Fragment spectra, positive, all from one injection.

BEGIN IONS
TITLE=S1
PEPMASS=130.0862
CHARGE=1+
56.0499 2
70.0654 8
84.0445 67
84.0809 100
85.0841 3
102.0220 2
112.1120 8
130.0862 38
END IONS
Ion formula C6H12NO2+; adduct and structure open. Likely class: Carboxylic acids and derivatives. Retention 0.2 min.
Peaks: 130.0862 C6H12NO2+ (precursor) | 84.0809 C5H10N+ loss of CH2O2 | 84.0445 C4H6NO+ loss of C2H6O | 70.0654 C4H8N+ loss of C2H4O2

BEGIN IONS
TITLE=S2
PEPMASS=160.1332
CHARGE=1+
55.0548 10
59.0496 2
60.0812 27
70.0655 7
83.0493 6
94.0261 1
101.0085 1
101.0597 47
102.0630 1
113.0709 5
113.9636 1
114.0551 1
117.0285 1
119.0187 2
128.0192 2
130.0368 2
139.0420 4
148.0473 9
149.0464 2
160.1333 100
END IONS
Ion formula C8H18NO2+; adduct and structure open. Retention 0.3 min.
Peaks: 160.1333 C8H18NO2+ (precursor) | 101.0597 C5H9O2+ loss of C3H9N | 83.0493 C5H7O+ loss of C3H11NO | 70.0655 C4H8N+ loss of C4H10O2 | 60.0812 C3H10N+ loss of C5H8O2 | 55.0548 C4H7+ loss of C4H11NO2

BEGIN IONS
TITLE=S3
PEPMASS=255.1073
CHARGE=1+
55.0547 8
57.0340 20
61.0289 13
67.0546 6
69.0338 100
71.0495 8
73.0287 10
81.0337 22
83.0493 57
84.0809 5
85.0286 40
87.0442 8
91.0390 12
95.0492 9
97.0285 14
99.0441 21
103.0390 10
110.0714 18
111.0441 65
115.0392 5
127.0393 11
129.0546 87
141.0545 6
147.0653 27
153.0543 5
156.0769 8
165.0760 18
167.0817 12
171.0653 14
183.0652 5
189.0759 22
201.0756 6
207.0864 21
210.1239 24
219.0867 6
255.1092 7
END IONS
Ion C9H19O8+, likely [M+H]+ of C9H18O8; structure open. Retention 0.3 min.
Ranked candidates for C9H18O8 [M+H]+: O=C(CCO)OCC(O)C(O)C(O)C(O)CO (in silico): 10% | CC(O)C(=O)OCC(O)C(O)C(O)C(O)CO: 7% | CC(OCC(O)C(O)C(O)C(O)CO)C(=O)O: 4% | OCC(O)C(O)C1OC(CO)C(O)C(O)C1O: 3% | other: 76%
Peaks: 255.1092 C9H19O8+ (precursor) | 219.0867 C9H15O6+ loss of 2 H2O | 207.0864 C8H15O6+ loss of CH4O2 | 201.0756 C9H13O5+ loss of 3 H2O | 189.0759 C8H13O5+ loss of CH6O3 | 183.0652 C9H11O4+ loss of H8O4 | 171.0653 C8H11O4+ loss of CH8O4 | 165.0760 C6H13O5+ loss of C3H6O3 | 153.0543 C8H9O3+ loss of CH10O5 | 147.0653 C6H11O4+ loss of C3H8O4 | 141.0545 C7H9O3+ loss of C2H10O5 | 129.0546 C6H9O3+ loss of C3H10O5 | 127.0393 C6H7O3+ loss of C3H12O5 | 115.0392 C5H7O3+ loss of C4H12O5 | 111.0441 C6H7O2+ loss of C3H12O6 | 103.0390 C4H7O3+ loss of C5H12O5 | 99.0441 C5H7O2+ loss of C4H12O6 | 97.0285 C5H5O2+ loss of C4H14O6 | 95.0492 C6H7O+ loss of C3H12O7 | 91.0390 C3H7O3+ loss of C6H12O5 | 87.0442 C4H7O2+ loss of C5H12O6 | 85.0286 C4H5O2+ loss of C5H14O6 | 83.0493 C5H7O+ loss of C4H12O7 | 81.0337 C5H5O+ loss of C4H14O7 | 73.0287 C3H5O2+ loss of C6H14O6 | 71.0495 C4H7O+ loss of C5H12O7 | 69.0338 C4H5O+ loss of C5H14O7 | 67.0546 C5H7+ loss of C4H12O8 | 61.0289 C2H5O2+ loss of C7H14O6 | 57.0340 C3H5O+ loss of C6H14O7 | 55.0547 C4H7+

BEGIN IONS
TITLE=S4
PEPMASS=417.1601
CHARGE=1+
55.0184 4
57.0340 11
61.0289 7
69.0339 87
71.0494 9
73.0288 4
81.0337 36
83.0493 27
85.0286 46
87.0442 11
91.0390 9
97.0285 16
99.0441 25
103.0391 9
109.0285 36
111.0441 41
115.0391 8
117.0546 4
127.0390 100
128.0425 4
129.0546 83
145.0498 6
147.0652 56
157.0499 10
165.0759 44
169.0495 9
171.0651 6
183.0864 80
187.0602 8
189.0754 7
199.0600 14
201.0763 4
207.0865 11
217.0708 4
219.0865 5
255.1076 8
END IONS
Ion C15H29O13+, likely [M+H]+ of C15H28O13; structure open. Retention 0.3 min.
Peaks: 255.1076 C9H19O8+ loss of C6H10O5 | 219.0865 C9H15O6+ loss of C6H14O7 | 207.0865 C8H15O6+ | 201.0763 C9H13O5+ | 199.0600 C9H11O5+ | 189.0754 C8H13O5+ | 187.0602 C8H11O5+ | 183.0864 C6H15O6+ | 171.0651 C8H11O4+ | 169.0495 C8H9O4+ | 165.0759 C6H13O5+ | 157.0499 C7H9O4+ | 147.0652 C6H11O4+ | 145.0498 C6H9O4+ | 129.0546 C6H9O3+ | 127.0390 C6H7O3+ | 117.0546 C5H9O3+ | 115.0391 C5H7O3+ | 111.0441 C6H7O2+ | 109.0285 C6H5O2+ | 103.0391 C4H7O3+ | 99.0441 C5H7O2+ | 97.0285 C5H5O2+ | 91.0390 C3H7O3+ | 87.0442 C4H7O2+ | 85.0286 C4H5O2+ | 83.0493 C5H7O+ | 81.0337 C5H5O+ | 73.0288 C3H5O2+ | 71.0494 C4H7O+ | 69.0339 C4H5O+ | 61.0289 C2H5O2+ | 57.0340 C3H5O+

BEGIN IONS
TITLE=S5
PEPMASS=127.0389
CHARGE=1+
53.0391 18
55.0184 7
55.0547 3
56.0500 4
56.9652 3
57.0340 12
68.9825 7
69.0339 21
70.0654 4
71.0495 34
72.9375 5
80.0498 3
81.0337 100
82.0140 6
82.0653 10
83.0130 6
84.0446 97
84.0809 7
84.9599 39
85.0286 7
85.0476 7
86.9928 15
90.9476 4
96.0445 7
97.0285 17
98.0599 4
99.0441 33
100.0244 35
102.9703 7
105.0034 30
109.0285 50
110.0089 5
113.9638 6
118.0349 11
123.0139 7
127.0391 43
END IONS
Ion formula C6H7O3+; adduct and structure open. Retention 0.3 min.
Peaks: 127.0391 C6H7O3+ (precursor) | 109.0285 C6H5O2+ loss of H2O | 99.0441 C5H7O2+ loss of CO | 97.0285 C5H5O2+ loss of CH2O | 85.0286 C4H5O2+ loss of C2H2O | 83.0130 C4H3O2+ loss of C2H4O | 81.0337 C5H5O+ loss of CH2O2 | 71.0495 C4H7O+ loss of C2O2 | 69.0339 C4H5O+ loss of C2H2O2 | 57.0340 C3H5O+ loss of C3H2O2 | 55.0184 C3H3O+ loss of C3H4O2 | 53.0391 C4H5+ loss of C2H2O3

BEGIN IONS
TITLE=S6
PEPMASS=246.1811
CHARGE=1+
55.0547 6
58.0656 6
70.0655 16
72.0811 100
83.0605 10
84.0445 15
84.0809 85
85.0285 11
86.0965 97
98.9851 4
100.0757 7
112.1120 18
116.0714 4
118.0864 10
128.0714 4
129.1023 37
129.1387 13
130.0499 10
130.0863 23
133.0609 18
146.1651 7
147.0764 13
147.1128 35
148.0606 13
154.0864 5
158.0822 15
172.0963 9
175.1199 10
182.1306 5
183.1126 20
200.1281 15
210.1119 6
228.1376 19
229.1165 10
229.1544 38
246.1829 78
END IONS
Ion C11H24N3O3+, likely [M+H]+ of C11H23N3O3; structure open. Likely class: Carboxylic acids and derivatives. Retention 0.3 min.
Ranked candidates for C11H23N3O3 [M+H]+: N8-succinylspermidine, NCCCNCCCCNC(=O)CCC(=O)O: 45% | other: 55%
Peaks: 246.1829 C11H24N3O3+ (precursor) | 229.1544 C11H21N2O3+ loss of NH3 | 200.1281 C10H18NO3+ loss of CH6N2 | 183.1126 C9H15N2O2+ loss of C2H9NO | 172.0963 C8H14NO3+ loss of C3H10N2 | 158.0822 C7H12NO3+ loss of C4H12N2 | 154.0864 C8H12NO2+ loss of C3H12N2O | 147.1128 C6H15N2O2+ loss of C5H9NO | 147.0764 C5H11N2O3+ loss of C6H13N | 146.1651 C7H20N3+ loss of C4H4O3 | 133.0609 C4H9N2O3+ loss of C7H15N | 130.0863 C6H12NO2+ loss of C5H12N2O | 130.0499 C5H8NO3+ loss of C6H16N2 | 129.1387 C7H17N2+ loss of C4H7NO3 | 129.1023 C6H13N2O+ loss of C5H11NO2 | 118.0864 C5H12NO2+ loss of C6H12N2O | 116.0714 C5H10NO2+ loss of C6H14N2O | 112.1120 C7H14N+ loss of C4H10N2O3 | 100.0757 C5H10NO+ loss of C6H14N2O2 | 86.0965 C5H12N+ loss of C6H12N2O3 | 85.0285 C4H5O2+ loss of C7H19N3O | 84.0809 C5H10N+ loss of C6H14N2O3 | 84.0445 C4H6NO+ loss of C7H18N2O2 | 83.0605 C4H7N2+ loss of C7H17NO3 | 72.0811 C4H10N+ loss of C7H14N2O3 | 70.0655 C4H8N+ loss of C7H16N2O3 | 58.0656 C3H8N+ loss of C8H16N2O3 | 55.0547 C4H7+ loss of C7H17N3O3

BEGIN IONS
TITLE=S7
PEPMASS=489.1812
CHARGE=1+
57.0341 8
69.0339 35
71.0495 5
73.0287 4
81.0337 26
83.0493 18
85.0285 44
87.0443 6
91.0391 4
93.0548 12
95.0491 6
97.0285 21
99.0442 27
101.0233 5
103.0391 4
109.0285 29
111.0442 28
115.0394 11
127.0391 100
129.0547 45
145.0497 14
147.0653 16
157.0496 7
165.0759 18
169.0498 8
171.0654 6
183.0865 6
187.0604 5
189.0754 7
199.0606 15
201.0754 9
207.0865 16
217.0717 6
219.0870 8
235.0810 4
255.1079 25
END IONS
Ion C18H33O15+, likely [M+H]+ of C18H32O15; structure open. Retention 0.3 min.
Peaks: 255.1079 C9H19O8+ | 235.0810 C9H15O7+ | 219.0870 C9H15O6+ | 217.0717 C9H13O6+ | 207.0865 C8H15O6+ | 201.0754 C9H13O5+ | 199.0606 C9H11O5+ | 189.0754 C8H13O5+ | 187.0604 C8H11O5+ | 183.0865 C6H15O6+ | 171.0654 C8H11O4+ | 169.0498 C8H9O4+ | 165.0759 C6H13O5+ | 157.0496 C7H9O4+ | 147.0653 C6H11O4+ | 145.0497 C6H9O4+ | 129.0547 C6H9O3+ | 127.0391 C6H7O3+ | 115.0394 C5H7O3+ | 111.0442 C6H7O2+ | 109.0285 C6H5O2+ | 103.0391 C4H7O3+ | 101.0233 C4H5O3+ | 99.0442 C5H7O2+ | 97.0285 C5H5O2+ | 95.0491 C6H7O+ | 93.0548 C3H9O3+ | 91.0391 C3H7O3+ | 87.0443 C4H7O2+ | 85.0285 C4H5O2+ | 83.0493 C5H7O+ | 81.0337 C5H5O+ | 71.0495 C4H7O+ | 69.0339 C4H5O+ | 57.0341 C3H5O+

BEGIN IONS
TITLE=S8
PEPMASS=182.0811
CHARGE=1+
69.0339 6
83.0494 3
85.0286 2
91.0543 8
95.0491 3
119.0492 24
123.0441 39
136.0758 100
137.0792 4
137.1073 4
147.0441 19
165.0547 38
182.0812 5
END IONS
Neutral formula C9H11NO3 ([M+H]+); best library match Tyrosine, SMILES NC(Cc1ccc(O)cc1)C(=O)O. Class: Organic acids and derivatives > Carboxylic acids and derivatives. Retention 0.4 min.
Peaks: 182.0812 C9H12NO3+ (precursor) | 165.0547 C9H9O3+ loss of NH3 | 147.0441 C9H7O2+ loss of H2O + NH3 | 136.0758 C8H10NO+ loss of CH2O2 | 123.0441 C7H7O2+ loss of C2H5NO | 119.0492 C8H7O+ loss of CH5NO2 | 95.0491 C6H7O+ loss of C3H5NO2 | 91.0543 C7H7+ loss of C2H5NO3

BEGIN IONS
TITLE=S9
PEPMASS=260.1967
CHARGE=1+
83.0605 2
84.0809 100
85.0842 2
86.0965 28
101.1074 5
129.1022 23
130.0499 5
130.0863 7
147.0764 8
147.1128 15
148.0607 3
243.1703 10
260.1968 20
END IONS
[M+H]+ of C12H25N3O3: H-Lys-Leu-OH, CC(C)CC(NC(=O)C(N)CCCCN)C(=O)O, or an isomer much like it. Likely class: Carboxylic acids and derivatives. Retention 0.4 min.
Ranked candidates for C12H25N3O3 [M+H]+: H-Lys-Leu-OH, CC(C)CC(NC(=O)C(N)CCCCN)C(=O)O: 40% | Lysyl-Isoleucine, CCC(C)C(NC(=O)C(N)CCCCN)C(=O)O: 4% | other: 56%
Peaks: 260.1968 C12H26N3O3+ (precursor) | 243.1703 C12H23N2O3+ loss of NH3 | 147.1128 C6H15N2O2+ loss of C6H11NO | 147.0764 C5H11N2O3+ loss of C7H15N | 130.0863 C6H12NO2+ loss of C6H14N2O | 130.0499 C5H8NO3+ loss of C7H18N2 | 129.1022 C6H13N2O+ loss of C6H13NO2 | 101.1074 C5H13N2+ loss of C7H13NO3 | 86.0965 C5H12N+ loss of C7H14N2O3 | 84.0809 C5H10N+ loss of C7H16N2O3

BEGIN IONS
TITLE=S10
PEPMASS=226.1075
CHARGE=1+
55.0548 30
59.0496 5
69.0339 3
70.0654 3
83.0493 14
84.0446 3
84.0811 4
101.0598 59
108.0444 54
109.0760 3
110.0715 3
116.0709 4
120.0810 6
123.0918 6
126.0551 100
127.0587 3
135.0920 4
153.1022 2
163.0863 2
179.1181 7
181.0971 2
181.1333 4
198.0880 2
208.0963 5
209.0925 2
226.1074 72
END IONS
Ion C11H16NO4+, likely [M+H]+ of C11H15NO4; structure open. Retention 0.4 min.
Ranked candidates for C11H15NO4 [M+H]+: 5-(3-hydroxy-2-methyl-4-oxo-1-pyridinyl)pentanoic acid, Cc1c(O)c(=O)ccn1CCCCC(=O)O: 24% | other: 76%
Peaks: 226.1074 C11H16NO4+ (precursor) | 208.0963 C11H14NO3+ loss of H2O | 126.0551 C6H8NO2+ loss of C5H8O2 | 120.0810 C8H10N+ loss of C3H6O4 | 108.0444 C6H6NO+ loss of C5H10O3 | 101.0598 C5H9O2+ loss of C6H7NO2 | 84.0811 C5H10N+ loss of C6H6O4 | 83.0493 C5H7O+ loss of C6H9NO3 | 59.0496 C3H7O+ loss of C8H9NO3 | 55.0548 C4H7+ loss of C7H9NO4

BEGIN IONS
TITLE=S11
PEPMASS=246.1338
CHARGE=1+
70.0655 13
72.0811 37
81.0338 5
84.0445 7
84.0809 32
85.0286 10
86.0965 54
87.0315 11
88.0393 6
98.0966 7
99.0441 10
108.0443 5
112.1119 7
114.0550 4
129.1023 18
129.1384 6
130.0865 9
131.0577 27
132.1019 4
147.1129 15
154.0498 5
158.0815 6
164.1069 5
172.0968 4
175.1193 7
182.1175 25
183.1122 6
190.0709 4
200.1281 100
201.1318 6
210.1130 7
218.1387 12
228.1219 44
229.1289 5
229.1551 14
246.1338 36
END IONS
Ion formula C11H20NO5+; adduct and structure open. Likely class: Carboxylic acids and derivatives. Retention 0.4 min.
Peaks: 246.1338 C11H20NO5+ (precursor) | 218.1387 C10H20NO4+ loss of CO | 210.1130 C11H16NO3+ loss of 2 H2O | 200.1281 C10H18NO3+ loss of CH2O2 | 190.0709 C7H12NO5+ loss of C4H8 | 182.1175 C10H16NO2+ loss of CH2O2 + H2O | 172.0968 C8H14NO3+ loss of C3H6O2 | 164.1069 C10H14NO+ loss of CH6O4 | 158.0815 C7H12NO3+ loss of C4H8O2 | 132.1019 C6H14NO2+ loss of C5H6O3 | 130.0865 C6H12NO2+ loss of C5H8O3 | 114.0550 C5H8NO2+ loss of C6H12O3 | 112.1119 C7H14N+ loss of C4H6O5 | 108.0443 C6H6NO+ loss of C5H14O4 | 99.0441 C5H7O2+ loss of C6H13NO3 | 98.0966 C6H12N+ loss of C5H8O5 | 88.0393 C3H6NO2+ loss of C8H14O3 | 86.0965 C5H12N+ loss of C6H8O5 | 85.0286 C4H5O2+ loss of C7H15NO3 | 84.0809 C5H10N+ loss of C6H10O5 | 84.0445 C4H6NO+ loss of C7H14O4 | 81.0338 C5H5O+ loss of C6H15NO4 | 72.0811 C4H10N+ loss of C7H10O5 | 70.0655 C4H8N+ loss of C7H12O5

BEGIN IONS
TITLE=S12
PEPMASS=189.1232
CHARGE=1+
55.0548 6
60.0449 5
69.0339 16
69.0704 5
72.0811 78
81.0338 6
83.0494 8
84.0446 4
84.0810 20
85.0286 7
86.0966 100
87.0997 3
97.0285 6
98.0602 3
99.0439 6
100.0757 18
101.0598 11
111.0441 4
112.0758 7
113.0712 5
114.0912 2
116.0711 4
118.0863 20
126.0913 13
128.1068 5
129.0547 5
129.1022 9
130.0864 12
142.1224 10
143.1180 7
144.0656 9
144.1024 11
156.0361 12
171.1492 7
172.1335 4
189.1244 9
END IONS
Ion formula C8H17N2O3+; adduct and structure open. Possibly formed in the source. Retention 0.4 min.
Peaks: 189.1244 C8H17N2O3+ (precursor) | 144.1024 C7H14NO2+ loss of CH3NO | 144.0656 C6H10NO3+ loss of C2H7N | 143.1180 C7H15N2O+ loss of CH2O2 | 130.0864 C6H12NO2+ loss of C2H5NO | 129.1022 C6H13N2O+ loss of C2H4O2 | 129.0547 C6H9O3+ loss of C2H8N2 | 128.1068 C7H14NO+ loss of CH3NO2 | 126.0913 C7H12NO+ loss of CH5NO2 | 118.0863 C5H12NO2+ loss of C3H5NO | 116.0711 C5H10NO2+ loss of C3H7NO | 113.0712 C5H9N2O+ loss of C3H8O2 | 112.0758 C6H10NO+ loss of C2H7NO2 | 111.0441 C6H7O2+ loss of C2H10N2O | 101.0598 C5H9O2+ loss of C3H8N2O | 100.0757 C5H10NO+ loss of C3H7NO2 | 99.0439 C5H7O2+ loss of C3H10N2O | 97.0285 C5H5O2+ loss of C3H12N2O | 86.0966 C5H12N+ loss of C3H5NO3 | 85.0286 C4H5O2+ loss of C4H12N2O | 84.0810 C5H10N+ loss of C3H7NO3 | 84.0446 C4H6NO+ loss of C4H11NO2 | 83.0494 C5H7O+ loss of C3H10N2O2 | 81.0338 C5H5O+ loss of C3H12N2O2 | 72.0811 C4H10N+ loss of C4H7NO3 | 69.0704 C5H9+ loss of C3H8N2O3 | 69.0339 C4H5O+ loss of C4H12N2O2 | 60.0449 C2H6NO+ loss of C6H11NO2 | 55.0548 C4H7+ loss of C4H10N2O3

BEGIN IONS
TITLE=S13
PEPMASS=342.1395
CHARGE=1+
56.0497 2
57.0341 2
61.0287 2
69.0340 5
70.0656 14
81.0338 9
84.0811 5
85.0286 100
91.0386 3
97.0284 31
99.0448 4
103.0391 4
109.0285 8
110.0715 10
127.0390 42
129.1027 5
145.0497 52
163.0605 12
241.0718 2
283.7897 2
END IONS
Ion C12H24NO10+, likely [M+NH4]+ of C12H20O10; structure open. Retention 0.4 min.
Ranked candidates for C12H20O10 [M+NH4]+: bis-fructose 2',1:2,1'-dianhydride, OCC1OC2(COC3(CO2)OC(CO)C(O)C3O)C(O)C1O: 11% | OCC1OC(O)C(O)C(O)C1OC1OC2COC(C2O)C1O: 10% | OCC1OC2OCC3(OCC(O)C(O)C3O)OC2C(O)C1O: 10% | OCC1OC2OC3C(OC(CO)C(O)C3O)OC2C(O)C1O: 10% | OCC1OC2OCC3(OC(CO)C(O)C3O)OC2C(O)C1O: 9% | other: 50%
Peaks: 163.0605 C6H11O5+ loss of C6H13NO5 | 145.0497 C6H9O4+ loss of C6H15NO6 | 127.0390 C6H7O3+ | 109.0285 C6H5O2+ | 97.0284 C5H5O2+ | 85.0286 C4H5O2+ | 81.0338 C5H5O+ | 69.0340 C4H5O+

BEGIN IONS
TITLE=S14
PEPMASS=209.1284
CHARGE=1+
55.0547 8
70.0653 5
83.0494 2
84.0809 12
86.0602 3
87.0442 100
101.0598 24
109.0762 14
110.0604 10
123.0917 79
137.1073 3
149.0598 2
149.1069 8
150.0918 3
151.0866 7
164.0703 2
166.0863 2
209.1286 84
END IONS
Ion formula C11H17N2O2+; adduct and structure open. Retention 0.4 min.
Peaks: 209.1286 C11H17N2O2+ (precursor) | 151.0866 C8H11N2O+ loss of C3H6O | 149.1069 C9H13N2+ loss of C2H4O2 | 123.0917 C7H11N2+ loss of C4H6O2 | 110.0604 C6H8NO+ loss of C5H9NO | 109.0762 C6H9N2+ loss of C5H8O2 | 101.0598 C5H9O2+ loss of C6H8N2 | 87.0442 C4H7O2+ loss of C7H10N2 | 84.0809 C5H10N+ loss of C6H7NO2 | 70.0653 C4H8N+ loss of C7H9NO2 | 55.0547 C4H7+ loss of C7H10N2O2

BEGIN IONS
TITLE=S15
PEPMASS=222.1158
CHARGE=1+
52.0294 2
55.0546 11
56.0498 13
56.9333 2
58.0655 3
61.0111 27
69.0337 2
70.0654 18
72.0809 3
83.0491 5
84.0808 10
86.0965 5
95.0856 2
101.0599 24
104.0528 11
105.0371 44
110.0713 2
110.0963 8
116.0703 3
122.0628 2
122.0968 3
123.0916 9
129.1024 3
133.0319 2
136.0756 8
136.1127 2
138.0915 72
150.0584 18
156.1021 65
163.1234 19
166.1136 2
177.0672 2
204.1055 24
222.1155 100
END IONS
Ion C9H20NO3S+, likely [M+H]+ of C9H19NO3S; structure open. Retention 0.4 min.
Peaks: 222.1155 C9H20NO3S+ (precursor) | 204.1055 C9H18NO2S+ loss of H2O | 156.1021 C8H14NO2+ loss of CH6OS | 150.0584 C5H12NO2S+ loss of C4H8O | 138.0915 C8H12NO+ loss of CH8O2S | 136.0756 C8H10NO+ loss of CH10O2S | 122.0968 C8H12N+ loss of CH8O3S | 116.0703 C5H10NO2+ loss of C4H10OS | 110.0963 C7H12N+ loss of C2H8O3S | 105.0371 C4H9OS+ loss of C5H11NO2 | 104.0528 C4H10NS+ loss of C5H10O3 | 101.0599 C5H9O2+ loss of C4H11NOS | 86.0965 C5H12N+ loss of C4H8O3S | 84.0808 C5H10N+ loss of C4H10O3S | 83.0491 C5H7O+ loss of C4H13NO2S | 72.0809 C4H10N+ loss of C5H10O3S | 70.0654 C4H8N+ loss of C5H12O3S | 61.0111 C2H5S+ loss of C7H15NO3 | 58.0655 C3H8N+ loss of C6H12O3S | 56.0498 C3H6N+ loss of C6H14O3S | 55.0546 C4H7+ loss of C5H13NO3S

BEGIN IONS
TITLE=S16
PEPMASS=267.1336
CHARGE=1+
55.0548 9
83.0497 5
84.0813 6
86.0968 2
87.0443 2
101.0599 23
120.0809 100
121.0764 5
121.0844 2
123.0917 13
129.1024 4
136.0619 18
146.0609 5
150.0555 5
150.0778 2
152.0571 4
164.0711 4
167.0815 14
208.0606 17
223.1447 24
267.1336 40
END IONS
Best ion formula, uncertain: C13H19N2O4+. Another ion of the same compound would help confirm this. Retention 0.4 min.
Peaks: 267.1336 C13H19N2O4+ (precursor) | 223.1447 C12H19N2O2+ loss of CO2 | 208.0606 C10H10NO4+ loss of C3H9N | 167.0815 C8H11N2O2+ loss of C5H8O2 | 164.0711 C9H10NO2+ loss of C4H9NO2 | 150.0555 C8H8NO2+ loss of C5H11NO2 | 146.0609 C9H8NO+ loss of C4H11NO3 | 123.0917 C7H11N2+ loss of C6H8O4 | 121.0764 C7H9N2+ loss of C6H10O4 | 120.0809 C8H10N+ loss of C5H9NO4 | 101.0599 C5H9O2+ loss of C8H10N2O2 | 84.0813 C5H10N+ loss of C8H9NO4 | 83.0497 C5H7O+ loss of C8H12N2O3 | 55.0548 C4H7+

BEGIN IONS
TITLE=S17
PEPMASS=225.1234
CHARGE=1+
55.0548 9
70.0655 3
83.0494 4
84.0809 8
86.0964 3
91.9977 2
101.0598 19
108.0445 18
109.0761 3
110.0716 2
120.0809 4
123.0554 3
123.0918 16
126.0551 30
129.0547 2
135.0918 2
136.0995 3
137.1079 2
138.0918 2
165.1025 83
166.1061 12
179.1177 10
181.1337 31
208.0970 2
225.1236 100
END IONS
Ion formula C11H17N2O3+; adduct and structure open. Retention 0.4 min.
Peaks: 225.1236 C11H17N2O3+ (precursor) | 181.1337 C10H17N2O+ loss of CO2 | 179.1177 C10H15N2O+ loss of CH2O2 | 165.1025 C9H13N2O+ loss of C2H4O2 | 126.0551 C6H8NO2+ loss of C5H9NO | 123.0918 C7H11N2+ loss of C4H6O3 | 120.0809 C8H10N+ loss of C3H7NO3 | 108.0445 C6H6NO+ loss of C5H11NO2 | 101.0598 C5H9O2+ loss of C6H8N2O | 84.0809 C5H10N+ loss of C6H7NO3 | 83.0494 C5H7O+ loss of C6H10N2O2 | 55.0548 C4H7+ loss of C7H10N2O3

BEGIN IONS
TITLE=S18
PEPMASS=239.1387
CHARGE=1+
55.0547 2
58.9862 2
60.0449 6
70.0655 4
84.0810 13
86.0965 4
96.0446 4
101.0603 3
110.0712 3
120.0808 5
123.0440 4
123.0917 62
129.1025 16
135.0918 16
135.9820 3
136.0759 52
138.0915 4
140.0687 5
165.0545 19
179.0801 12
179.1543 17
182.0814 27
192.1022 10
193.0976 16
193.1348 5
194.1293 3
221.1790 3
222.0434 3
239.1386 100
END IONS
Ion C12H19N2O3+, likely [M+H]+ of C12H18N2O3; structure open. Retention 0.5 min.
Ranked candidates for C12H18N2O3 [M+H]+: NCCCNC(Cc1ccc(O)cc1)C(=O)O: 37% | other: 63%
Peaks: 239.1386 C12H19N2O3+ (precursor) | 193.0976 C10H13N2O2+ loss of C2H6O | 192.1022 C11H14NO2+ loss of CH5NO | 182.0814 C9H12NO3+ loss of C3H7N | 165.0545 C9H9O3+ loss of C3H10N2 | 138.0915 C8H12NO+ loss of C4H7NO2 | 136.0759 C8H10NO+ loss of C4H9NO2 | 135.0918 C8H11N2+ loss of C4H8O3 | 129.1025 C6H13N2O+ loss of C6H6O2 | 123.0917 C7H11N2+ loss of C5H8O3 | 123.0440 C7H7O2+ loss of C5H12N2O | 120.0808 C8H10N+ loss of C4H9NO3 | 101.0603 C5H9O2+ loss of C7H10N2O | 96.0446 C5H6NO+ loss of C7H13NO2 | 86.0965 C5H12N+ loss of C7H7NO3 | 84.0810 C5H10N+ loss of C7H9NO3 | 70.0655 C4H8N+ loss of C8H11NO3 | 60.0449 C2H6NO+ loss of C10H13NO2

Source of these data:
Organism or sample type: Rattus norvegicus
Instrument: Q Exactive
Preparation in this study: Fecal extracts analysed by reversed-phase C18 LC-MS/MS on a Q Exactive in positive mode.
Treatment: prebiotic diet
Material: feces
Setting: chronic disruption of rhythms
Data set: ONR Primary - Rat - fecal
